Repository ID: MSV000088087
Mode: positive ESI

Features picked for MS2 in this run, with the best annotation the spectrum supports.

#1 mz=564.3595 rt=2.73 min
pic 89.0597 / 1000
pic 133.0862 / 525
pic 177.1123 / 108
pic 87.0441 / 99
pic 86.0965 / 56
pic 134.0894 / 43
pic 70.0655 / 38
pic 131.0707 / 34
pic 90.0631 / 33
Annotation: Composition C24H54NO13+; not identified further.
Annotated peaks: 177.1123 C8H17O4+; 133.0862 C6H13O3+; 89.0597 C4H9O2+; 87.0441 C4H7O2+

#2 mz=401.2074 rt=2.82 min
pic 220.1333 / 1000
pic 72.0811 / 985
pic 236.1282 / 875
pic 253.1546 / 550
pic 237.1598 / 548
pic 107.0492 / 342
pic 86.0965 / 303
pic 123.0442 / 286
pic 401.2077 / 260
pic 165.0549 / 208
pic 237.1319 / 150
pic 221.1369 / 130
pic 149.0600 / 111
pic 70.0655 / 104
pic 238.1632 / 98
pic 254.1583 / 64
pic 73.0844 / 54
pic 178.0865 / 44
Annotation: Likely formula C22H28N2O5 ([M+H]+, ion C22H29N2O5+). Class: Phenols.
Chance of each structure for C22H28N2O5 [M+H]+: 21% O=C(CCc1ccc(O)cc1)NCCCCNC(=O)CCc1ccc(O)c(O)c1 (in silico); 79% not listed
Annotated peaks: 401.2077 C22H29N2O5+ (precursor); 253.1546 C13H21N2O3+; 237.1598 C13H21N2O2+; 236.1282 C13H18NO3+; 220.1333 C13H18NO2+; 178.0865 C10H12NO2+; 165.0549 C9H9O3+; 149.0600 C9H9O2+; 123.0442 C7H7O2+; 107.0492 C7H7O+; 86.0965 C5H12N+; 72.0811 C4H10N+; 70.0655 C4H8N+

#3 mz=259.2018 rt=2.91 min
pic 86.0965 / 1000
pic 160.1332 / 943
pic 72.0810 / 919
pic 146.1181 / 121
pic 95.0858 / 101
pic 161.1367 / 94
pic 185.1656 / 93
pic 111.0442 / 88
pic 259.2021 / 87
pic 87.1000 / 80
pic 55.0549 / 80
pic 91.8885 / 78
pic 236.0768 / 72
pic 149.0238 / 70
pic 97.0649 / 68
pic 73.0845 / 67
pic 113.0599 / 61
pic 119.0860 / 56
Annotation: Likely formula C13H26N2O3 ([M+H]+, ion C13H27N2O3+).
Chance of each structure for C13H26N2O3 [M+H]+: 13% CCOC(=O)C(NC(=O)C(N)C(C)C)C(C)CC (in silico); 87% not listed
Annotated peaks: 259.2021 C13H27N2O3+ (precursor); 185.1656 C10H21N2O+; 160.1332 C8H18NO2+; 146.1181 C7H16NO2+; 119.0860 C9H11+; 113.0599 C6H9O2+; 111.0442 C6H7O2+; 97.0649 C6H9O+; 95.0858 C7H11+; 86.0965 C5H12N+; 72.0810 C4H10N+; 55.0549 C4H7+

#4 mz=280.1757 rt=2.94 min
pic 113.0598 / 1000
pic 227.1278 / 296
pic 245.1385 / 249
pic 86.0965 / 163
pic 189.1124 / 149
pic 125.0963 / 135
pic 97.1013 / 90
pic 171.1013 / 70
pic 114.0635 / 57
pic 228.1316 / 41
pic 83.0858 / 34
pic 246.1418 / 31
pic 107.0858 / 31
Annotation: Composition C12H26NO6+; not identified further.
Annotated peaks: 245.1385 C12H21O5+; 227.1278 C12H19O4+; 189.1124 C9H17O4+; 171.1013 C9H15O3+; 125.0963 C8H13O+; 113.0598 C6H9O2+; 97.1013 C7H13+

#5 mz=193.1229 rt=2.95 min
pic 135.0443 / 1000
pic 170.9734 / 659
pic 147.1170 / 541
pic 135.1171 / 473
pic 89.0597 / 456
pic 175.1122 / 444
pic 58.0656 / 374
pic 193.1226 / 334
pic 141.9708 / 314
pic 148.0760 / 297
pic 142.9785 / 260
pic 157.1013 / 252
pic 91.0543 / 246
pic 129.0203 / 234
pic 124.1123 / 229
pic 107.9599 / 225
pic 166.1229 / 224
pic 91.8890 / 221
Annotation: Composition C12H17O2+; not identified further.
Annotated peaks: 193.1226 C12H17O2+ (precursor); 175.1122 C12H15O+; 157.1013 C12H13+; 147.1170 C11H15+; 135.1171 C10H15+; 135.0443 C8H7O2+; 91.0543 C7H7+

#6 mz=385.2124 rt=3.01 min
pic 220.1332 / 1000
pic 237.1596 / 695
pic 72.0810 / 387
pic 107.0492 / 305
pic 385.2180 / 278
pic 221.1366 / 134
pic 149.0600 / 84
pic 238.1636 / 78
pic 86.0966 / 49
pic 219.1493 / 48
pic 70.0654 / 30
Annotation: Composition C22H29N2O4+; not identified further.
Annotated peaks: 237.1596 C13H21N2O2+; 220.1332 C13H18NO2+; 219.1493 C13H19N2O+; 149.0600 C9H9O2+; 107.0492 C7H7O+; 86.0966 C5H12N+; 72.0810 C4H10N+

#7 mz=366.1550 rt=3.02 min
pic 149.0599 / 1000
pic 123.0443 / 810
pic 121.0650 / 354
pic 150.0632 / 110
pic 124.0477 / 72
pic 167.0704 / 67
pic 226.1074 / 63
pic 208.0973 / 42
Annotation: Likely formula C18H20O7 ([M+NH4]+, ion C18H24NO7+).
Annotated peaks: 226.1074 C11H16NO4+; 208.0973 C11H14NO3+; 167.0704 C9H11O3+; 149.0599 C9H9O2+; 123.0443 C7H7O2+; 121.0650 C8H9O+

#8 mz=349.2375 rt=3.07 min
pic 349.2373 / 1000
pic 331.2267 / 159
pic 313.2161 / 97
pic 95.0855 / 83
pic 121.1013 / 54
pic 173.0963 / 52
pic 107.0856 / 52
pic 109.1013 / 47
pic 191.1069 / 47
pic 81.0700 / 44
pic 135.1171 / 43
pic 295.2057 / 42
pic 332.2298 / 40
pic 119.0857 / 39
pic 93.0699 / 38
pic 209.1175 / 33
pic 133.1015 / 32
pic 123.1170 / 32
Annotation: Composition C21H33O4+; not identified further.
Annotated peaks: 349.2373 C21H33O4+ (precursor); 331.2267 C21H31O3+; 313.2161 C21H29O2+; 295.2057 C21H27O+; 209.1175 C12H17O3+; 191.1069 C12H15O2+; 173.0963 C12H13O+; 135.1171 C10H15+; 133.1015 C10H13+; 123.1170 C9H15+; 121.1013 C9H13+; 119.0857 C9H11+; 109.1013 C8H13+; 107.0856 C8H11+; 95.0855 C7H11+; 93.0699 C7H9+; 81.0700 C6H9+
